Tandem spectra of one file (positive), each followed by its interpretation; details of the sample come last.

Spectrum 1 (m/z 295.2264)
* 55.0184 -> 21 [C3H3O+]
* 55.0548 -> 21 [C4H7+]
* 67.0546 -> 38 [C5H7+]
* 69.0703 -> 26 [C5H9+]
* 71.0859 -> 21 [C5H11+]
* 79.0546 -> 22 [C6H7+]
* 81.0701 -> 44 [C6H9+]
* 83.0858 -> 22 [C6H11+]
* 91.0544 -> 16 [C7H7+]
* 93.0700 -> 37 [C7H9+]
* 95.0491 -> 15 [C6H7O+]
* 95.0856 -> 48 [C7H11+]
* 97.0649 -> 19 [C6H9O+]
* 97.1013 -> 19 [C7H13+]
* 99.0806 -> 18 [C6H11O+]
* 105.0701 -> 15 [C8H9+]
* 107.0856 -> 25 [C8H11+]
* 109.1013 -> 29 [C8H13+]
* 111.0805 -> 41 [C7H11O+]
* 119.0857 -> 21 [C9H11+]
* 121.1013 -> 29 [C9H13+]
* 123.0806 -> 24 [C8H11O+]
* 125.0965 -> 13 [C8H13O+]
* 133.1013 -> 30 [C10H13+]
* 135.1169 -> 28 [C10H15+]
* 137.0964 -> 28 [C9H13O+]
* 139.1118 -> 17 [C9H15O+]
* 147.1171 -> 25 [C11H15+]
* 149.1327 -> 18 [C11H17+]
* 151.1119 -> 27 [C10H15O+]
* 161.1327 -> 16 [C12H17+]
* 165.1277 -> 27 [C11H17O+]
* 249.2219 -> 17 [C17H29O+]
* 259.2054 -> 13 [C18H27O+]
* 277.2163 -> 100 [C18H29O2+]
* 295.2265 -> 78 [C18H31O3+ precursor]
ID: Composition C18H31O3+; not identified further. Eluted at 4.4 min.

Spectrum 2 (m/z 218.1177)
* 71.0495 -> 5 [C4H7O+]
* 130.0651 -> 11 [C9H8N+]
* 158.0961 -> 5 [C11H12N+]
* 172.1123 -> 3
* 200.1070 -> 100 [C13H14NO+]
* 201.1102 -> 8
* 218.1180 -> 22 [C13H16NO2+ precursor]
ID: Likely formula C13H15NO2 ([M+H]+, ion C13H16NO2+). Eluted at 3.8 min.
Ranked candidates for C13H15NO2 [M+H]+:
- 4-(1H-indol-3-yl)-3-methylbutanoic acid, CC(CC(=O)O)Cc1c[nH]c2ccccc12 (15%)
- 1-hydroxy-1-(1H-indol-3-yl)-3-methylbutan-2-one, CC(C)C(=O)C(O)c1c[nH]c2ccccc12 (11%)
- other (74%)

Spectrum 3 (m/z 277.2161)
* 55.0184 -> 6 [C3H3O+]
* 55.0548 -> 8 [C4H7+]
* 67.0546 -> 22 [C5H7+]
* 69.0703 -> 11 [C5H9+]
* 71.0859 -> 10 [C5H11+]
* 79.0545 -> 24 [C6H7+]
* 81.0701 -> 27 [C6H9+]
* 83.0858 -> 8 [C6H11+]
* 91.0543 -> 9 [C7H7+]
* 93.0700 -> 46 [C7H9+]
* 95.0492 -> 5 [C6H7O+]
* 95.0856 -> 18 [C7H11+]
* 97.0649 -> 6 [C6H9O+]
* 99.0805 -> 7 [C6H11O+]
* 105.0699 -> 10 [C8H9+]
* 107.0856 -> 29 [C8H11+]
* 109.1013 -> 13 [C8H13+]
* 111.0805 -> 8 [C7H11O+]
* 119.0856 -> 10 [C9H11+]
* 121.1013 -> 19 [C9H13+]
* 131.0856 -> 5 [C10H11+]
* 133.1012 -> 13 [C10H13+]
* 135.1169 -> 24 [C10H15+]
* 145.1015 -> 7 [C11H13+]
* 147.1169 -> 12 [C11H15+]
* 149.1326 -> 17 [C11H17+]
* 151.1120 -> 8 [C10H15O+]
* 161.1326 -> 12 [C12H17+]
* 163.1116 -> 8 [C11H15O+]
* 163.1485 -> 7 [C12H19+]
* 165.1277 -> 6 [C11H17O+]
* 171.1165 -> 5
* 175.1482 -> 6 [C13H19+]
* 241.1950 -> 6 [C18H25+]
* 259.2057 -> 12 [C18H27O+]
* 277.2161 -> 100 [C18H29O2+ precursor]
ID: Composition C18H29O2+; not identified further. Possibly an in-source product of scan 1. Eluted at 4.4 min.

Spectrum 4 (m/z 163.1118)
* 63.9176 -> 2
* 67.0545 -> 2 [C5H7+]
* 69.0061 -> 2
* 72.9374 -> 5
* 79.0546 -> 9 [C6H7+]
* 80.9452 -> 5
* 81.0336 -> 3 [C5H5O+]
* 90.9478 -> 3
* 91.0542 -> 9 [C7H7+]
* 93.0698 -> 14 [C7H9+]
* 100.0244 -> 10
* 105.0335 -> 14 [C7H5O+]
* 105.0699 -> 3 [C8H9+]
* 107.0492 -> 15 [C7H7O+]
* 107.0853 -> 9 [C8H11+]
* 113.9637 -> 14
* 116.9664 -> 4
* 117.0700 -> 18 [C9H9+]
* 121.0648 -> 10 [C8H9O+]
* 121.9567 -> 4
* 131.9746 -> 5
* 135.0804 -> 15 [C9H11O+]
* 135.1173 -> 5 [C10H15+]
* 139.9822 -> 14
* 140.0298 -> 14
* 140.9725 -> 12
* 140.9830 -> 3
* 145.1008 -> 5 [C11H13+]
* 163.1117 -> 100 [C11H15O+ precursor]
ID: Likely formula C11H14O ([M+H]+, ion C11H15O+). Eluted at 4.4 min.
Ranked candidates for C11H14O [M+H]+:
- CC1=CC2=CC(=O)CCC2CC1 (47%)
- 2-ethenyl-3-[(1R,5S)-5-ethenylcyclopent-2-en-1-yl]oxirane, C=CC1CC=CC1C1OC1C=C (9%)
- 6-methyltricyclo[4.4.0.01,5]dec-2-en-4-one, CC12CCCCC13C=CC(=O)C23 (8%)
- other (36%)

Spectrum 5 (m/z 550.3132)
* 60.0813 -> 6 [C3H10N+]
* 86.0965 -> 24 [C5H12N+]
* 104.1070 -> 98 [C5H14NO+]
* 105.1105 -> 2
* 124.9999 -> 7 [C2H6O4P+]
* 184.0734 -> 100 [C5H15NO4P+]
* 185.0768 -> 4
* 532.3047 -> 2
* 550.3152 -> 7 [C26H49NO9P+ precursor]
ID: Composition C26H49NO9P+; not identified further. Eluted at 4.6 min.

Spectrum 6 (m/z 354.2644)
* 60.0449 -> 6 [C2H6NO+]
* 67.0546 -> 10 [C5H7+]
* 71.0858 -> 2
* 72.9294 -> 2
* 79.0544 -> 4 [C6H7+]
* 81.0701 -> 12 [C6H9+]
* 83.0856 -> 3
* 93.0700 -> 10 [C7H9+]
* 97.1014 -> 4
* 105.0701 -> 3
* 107.0857 -> 5 [C8H11+]
* 109.0647 -> 4
* 109.1014 -> 5 [C8H13+]
* 110.1204 -> 3
* 120.0893 -> 3
* 125.0966 -> 3
* 129.0695 -> 3
* 133.1011 -> 3
* 145.1015 -> 4
* 147.1164 -> 5 [C11H15+]
* 149.1326 -> 3
* 154.1231 -> 3
* 186.8000 -> 3
* 238.1336 -> 2
* 259.2061 -> 5 [C18H27O+]
* 276.2319 -> 24 [C18H30NO+]
* 277.2156 -> 30 [C18H29O2+]
* 292.2272 -> 4 [C18H30NO2+]
* 294.2426 -> 100 [C18H32NO2+]
* 295.2467 -> 10
* 302.3714 -> 3
* 336.2538 -> 10 [C20H34NO3+]
* 349.1324 -> 3
* 354.2642 -> 47 [C20H36NO4+ precursor]
ID: Composition C20H36NO4+; not identified further. Eluted at 4.2 min.

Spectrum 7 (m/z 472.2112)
* 58.9956 -> 3
* 67.0546 -> 4 [C5H7+]
* 76.0218 -> 40 [C2H6NS+]
* 77.0059 -> 14 [C2H5OS+]
* 79.0545 -> 5 [C6H7+]
* 81.0702 -> 8 [C6H9+]
* 84.0446 -> 5 [C4H6NO+]
* 91.0212 -> 8 [C3H7OS+]
* 91.0545 -> 9 [C7H7+]
* 93.0698 -> 5 [C7H9+]
* 95.0492 -> 4
* 95.0856 -> 17 [C7H11+]
* 105.0698 -> 20 [C8H9+]
* 107.0856 -> 17 [C8H11+]
* 119.0857 -> 12 [C9H11+]
* 121.1014 -> 11 [C9H13+]
* 129.0658 -> 10 [C5H9N2O2+]
* 130.0496 -> 7 [C5H8NO3+]
* 137.0425 -> 4 [C8H9S+]
* 142.0323 -> 4 [C6H8NOS+]
* 144.0115 -> 10 [C5H6NO2S+]
* 145.1019 -> 4 [C11H13+]
* 147.1169 -> 51 [C11H15+]
* 162.0219 -> 47 [C5H8NO3S+]
* 164.1447 -> 3
* 165.1276 -> 9 [C11H17O+]
* 179.0486 -> 64
* 197.0996 -> 18 [C11H17OS+]
* 222.1308 -> 3
* 233.0590 -> 15
* 240.1411 -> 18 [C13H22NOS+]
* 325.1581 -> 100 [C16H25N2O3S+]
* 326.1610 -> 9
* 367.0485 -> 3
* 397.1790 -> 16 [C19H29N2O5S+]
* 398.1835 -> 3
ID: Likely formula C21H33N3O7S ([M+H]+, ion C21H34N3O7S+). Class: Carboxylic acids and derivatives. Eluted at 3.8 min.

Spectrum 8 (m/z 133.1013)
* 55.0184 -> 4
* 59.9307 -> 3
* 72.9375 -> 3
* 74.9378 -> 23
* 79.0546 -> 10 [C6H7+]
* 84.9770 -> 2
* 89.0021 -> 13
* 91.0543 -> 47 [C7H7+]
* 92.0577 -> 5
* 92.9040 -> 4
* 92.9480 -> 5
* 98.0073 -> 9
* 105.0700 -> 100 [C8H9+]
* 106.0733 -> 8
* 115.0544 -> 3
* 115.9641 -> 23
* 117.9597 -> 3
* 131.0859 -> 3
* 133.1013 -> 67 [C10H13+ precursor]
ID: Composition C10H13+; not identified further. Possibly formed in the source. Eluted at 4.4 min.

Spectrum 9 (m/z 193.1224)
* 55.0183 -> 4
* 55.0547 -> 6 [C4H7+]
* 57.0704 -> 4 [C4H9+]
* 58.0656 -> 28
* 67.0546 -> 5 [C5H7+]
* 69.0704 -> 4 [C5H9+]
* 70.9421 -> 3
* 71.0859 -> 5 [C5H11+]
* 79.0546 -> 10 [C6H7+]
* 81.0336 -> 14 [C5H5O+]
* 81.0698 -> 11 [C6H9+]
* 85.0284 -> 3
* 91.0542 -> 24 [C7H7+]
* 93.0699 -> 7 [C7H9+]
* 95.0490 -> 19 [C6H7O+]
* 95.0853 -> 6 [C7H11+]
* 105.0700 -> 33 [C8H9+]
* 107.0489 -> 5 [C7H7O+]
* 109.0645 -> 6 [C7H9O+]
* 111.9684 -> 6
* 119.0856 -> 25 [C9H11+]
* 123.0441 -> 5 [C7H7O2+]
* 128.9631 -> 4
* 131.0855 -> 7 [C10H11+]
* 133.0649 -> 20 [C9H9O+]
* 133.1013 -> 100 [C10H13+]
* 135.0441 -> 92 [C8H7O2+]
* 137.0594 -> 13 [C8H9O2+]
* 146.9741 -> 14
* 147.0806 -> 4 [C10H11O+]
* 147.1167 -> 27 [C11H15+]
* 151.0755 -> 6 [C9H11O2+]
* 165.1275 -> 5 [C11H17O+]
* 169.9904 -> 19
* 175.1116 -> 17 [C12H15O+]
* 193.1220 -> 62 [C12H17O2+ precursor]
ID: Composition C12H17O2+; not identified further. Eluted at 4.6 min.

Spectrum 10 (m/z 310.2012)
* 52.9866 -> 4
* 85.0285 -> 100 [C4H5O2+]
* 93.0700 -> 9 [C7H9+]
* 108.0445 -> 6 [C6H6NO+]
* 118.1042 -> 4
* 121.1015 -> 7 [C9H13+]
* 156.0108 -> 8
* 156.0771 -> 17
* 245.1847 -> 5
* 269.0512 -> 5
* 274.7012 -> 5
* 310.2015 -> 30 [C17H28NO4+ precursor]
ID: Composition C17H28NO4+; not identified further. Eluted at 3.9 min.

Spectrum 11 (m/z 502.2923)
* 60.0812 -> 6 [C3H10N+]
* 86.0965 -> 20 [C5H12N+]
* 104.1070 -> 90 [C5H14NO+]
* 125.0000 -> 4
* 184.0734 -> 100 [C5H15NO4P+]
* 502.2967 -> 5 [C25H45NO7P+ precursor]
ID: Level 3: LPC 17:4 | C25H44NO7P | [M+H]+. The chain is known only by its carbons and double bonds. Eluted at 4.6 min.

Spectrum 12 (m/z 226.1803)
* 53.9491 -> 5
* 55.0548 -> 8 [C4H7+]
* 56.9653 -> 7
* 57.0701 -> 6 [C4H9+]
* 67.0547 -> 9 [C5H7+]
* 69.0704 -> 11 [C5H9+]
* 81.0702 -> 38 [C6H9+]
* 83.0769 -> 6
* 83.0859 -> 28 [C6H11+]
* 93.0698 -> 7 [C7H9+]
* 95.0857 -> 25 [C7H11+]
* 97.1014 -> 10 [C7H13+]
* 107.0858 -> 15 [C8H11+]
* 110.0969 -> 7 [C7H12N+]
* 121.1012 -> 10 [C9H13+]
* 124.1120 -> 7 [C8H14N+]
* 140.9385 -> 6
* 149.8164 -> 6
* 163.1485 -> 29 [C12H19+]
* 164.0866 -> 6
* 173.1323 -> 7 [C13H17+]
* 174.9010 -> 25
* 180.1753 -> 77 [C12H22N+]
* 192.9117 -> 51
* 198.1841 -> 6
* 202.8965 -> 28
* 210.9220 -> 12
* 220.8851 -> 10
* 220.9058 -> 71
* 221.9059 -> 10
* 226.1805 -> 100 [C13H24NO2+ precursor]
ID: Composition C13H24NO2+; not identified further. Eluted at 4.3 min.

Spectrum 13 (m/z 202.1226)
* 56.9651 -> 4
* 57.0341 -> 6 [C3H5O+]
* 84.9598 -> 6
* 91.0546 -> 8 [C7H7+]
* 107.0496 -> 6 [C7H7O+]
* 107.0564 -> 5
* 117.0697 -> 6 [C9H9+]
* 129.0698 -> 7 [C10H9+]
* 131.0859 -> 6 [C10H11+]
* 143.0849 -> 9 [C11H11+]
* 157.1024 -> 7
* 159.0807 -> 7 [C11H11O+]
* 185.0966 -> 6 [C13H13O+]
* 192.9105 -> 7
* 202.1223 -> 100 [C13H16NO+ precursor]
ID: Composition C13H16NO+; not identified further. Eluted at 4.1 min.

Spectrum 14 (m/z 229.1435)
* 55.0547 -> 2
* 57.0340 -> 13 [C3H5O+]
* 59.0496 -> 4
* 67.0546 -> 56 [C5H7+]
* 71.0495 -> 4
* 81.0702 -> 6 [C6H9+]
* 83.0857 -> 6 [C6H11+]
* 85.0648 -> 3
* 91.0540 -> 4 [C7H7+]
* 93.0699 -> 4
* 95.0858 -> 6 [C7H11+]
* 109.1012 -> 100 [C8H13+]
* 110.1048 -> 4
* 111.0804 -> 3
* 119.0856 -> 7 [C9H11+]
* 137.0961 -> 6 [C9H13O+]
* 155.1068 -> 11 [C9H15O2+]
* 173.1173 -> 24 [C9H17O3+]
* 229.1433 -> 32 [C12H21O4+ precursor]
ID: Likely formula C12H20O4 ([M+H]+, ion C12H21O4+). Eluted at 4.2 min.

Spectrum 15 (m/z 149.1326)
* 55.0547 -> 3 [C4H7+]
* 67.0546 -> 18 [C5H7+]
* 69.0703 -> 8 [C5H9+]
* 79.0545 -> 18 [C6H7+]
* 81.0701 -> 40 [C6H9+]
* 82.0736 -> 2
* 83.0857 -> 3 [C6H11+]
* 89.9400 -> 4
* 91.0543 -> 4 [C7H7+]
* 93.0700 -> 47 [C7H9+]
* 94.0733 -> 2
* 95.0856 -> 6 [C7H11+]
* 105.0699 -> 2 [C8H9+]
* 107.0494 -> 3
* 107.0856 -> 42 [C8H11+]
* 107.9506 -> 5
* 108.0887 -> 2
* 121.1013 -> 17 [C9H13+]
* 125.9612 -> 3
* 130.9665 -> 5
* 131.0857 -> 2
* 149.1327 -> 100 [C11H17+ precursor]
ID: Composition C11H17+; not identified further. Eluted at 4.4 min.

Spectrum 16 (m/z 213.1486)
* 55.0547 -> 5 [C4H7+]
* 57.0341 -> 8 [C3H5O+]
* 67.0545 -> 62 [C5H7+]
* 69.0704 -> 28 [C5H9+]
* 71.0495 -> 5 [C4H7O+]
* 79.0546 -> 11 [C6H7+]
* 81.0337 -> 7 [C5H5O+]
* 81.0701 -> 100 [C6H9+]
* 83.0859 -> 42 [C6H11+]
* 85.0652 -> 6 [C5H9O+]
* 88.0759 -> 22
* 91.0543 -> 21 [C7H7+]
* 93.0700 -> 76 [C7H9+]
* 95.0856 -> 31 [C7H11+]
* 97.0651 -> 30 [C6H9O+]
* 107.0855 -> 38 [C8H11+]
* 109.1016 -> 9 [C8H13+]
* 111.0805 -> 9 [C7H11O+]
* 117.0700 -> 7 [C9H9+]
* 121.1013 -> 23 [C9H13+]
* 129.0701 -> 8 [C10H9+]
* 131.0854 -> 9 [C10H11+]
* 133.1014 -> 26 [C10H13+]
* 135.1171 -> 12 [C10H15+]
* 143.0861 -> 6 [C11H11+]
* 145.0426 -> 9
* 149.1328 -> 55 [C11H17+]
* 149.9397 -> 8
* 157.1019 -> 9
* 159.1171 -> 7 [C12H15+]
* 167.0861 -> 8
* 169.1020 -> 8
* 177.1263 -> 8
* 195.1173 -> 10
* 195.1387 -> 7 [C12H19O2+]
ID: Composition C12H21O3+; not identified further. Eluted at 4.4 min.

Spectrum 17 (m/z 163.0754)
* 72.9376 -> 4
* 79.0544 -> 14 [C6H7+]
* 80.9454 -> 5
* 90.9482 -> 3
* 91.0544 -> 7 [C7H7+]
* 93.0702 -> 7 [C7H9+]
* 100.0243 -> 12
* 105.0336 -> 100 [C7H5O+]
* 106.0366 -> 3
* 107.0491 -> 70 [C7H7O+]
* 107.0855 -> 7 [C8H11+]
* 113.9639 -> 26
* 116.9658 -> 3
* 117.0699 -> 17 [C9H9+]
* 119.0853 -> 5 [C9H11+]
* 121.0648 -> 4 [C8H9O+]
* 121.1012 -> 5
* 121.9568 -> 6
* 131.9741 -> 12
* 135.0806 -> 44 [C9H11O+]
* 135.1175 -> 5
* 136.1019 -> 3
* 137.8955 -> 3
* 139.9822 -> 23
* 140.0295 -> 24
* 140.9725 -> 17
* 145.1013 -> 13
* 163.0754 -> 47 [C10H11O2+ precursor]
ID: Composition C10H11O2+; not identified further. Eluted at 4.4 min.
Ranked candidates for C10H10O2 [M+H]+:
- Allyl benzoate, C=CCOC(=O)c1ccccc1 (40%)
- 1-phenylbutane-1,2-dione, CCC(=O)C(=O)c1ccccc1 (11%)
- other (49%)

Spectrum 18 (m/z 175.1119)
* 55.0184 -> 3 [C3H3O+]
* 79.0547 -> 4 [C6H7+]
* 81.0337 -> 6 [C5H5O+]
* 81.0703 -> 3 [C6H9+]
* 91.0542 -> 16 [C7H7+]
* 93.0702 -> 3 [C7H9+]
* 105.0697 -> 25 [C8H9+]
* 117.0700 -> 4 [C9H9+]
* 119.0491 -> 4 [C8H7O+]
* 119.0856 -> 24 [C9H11+]
* 129.0698 -> 21 [C10H9+]
* 131.0856 -> 6 [C10H11+]
* 133.0649 -> 24 [C9H9O+]
* 133.1012 -> 12 [C10H13+]
* 142.0780 -> 5 [C11H10+•]
* 147.0804 -> 9 [C10H11O+]
* 147.1169 -> 13 [C11H15+]
* 157.1007 -> 18 [C12H13+]
* 162.1447 -> 3
* 175.1117 -> 100 [C12H15O+ precursor]
ID: Composition C12H15O+; not identified further. Eluted at 4.0 min.

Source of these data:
Organism: Mus musculus
Mass spectrometer: Q Exactive
Preparation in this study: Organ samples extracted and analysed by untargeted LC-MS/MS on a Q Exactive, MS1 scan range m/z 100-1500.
Material: heart
Sex: female
Study: ABX 3D Mouse Plates 22-28
Repository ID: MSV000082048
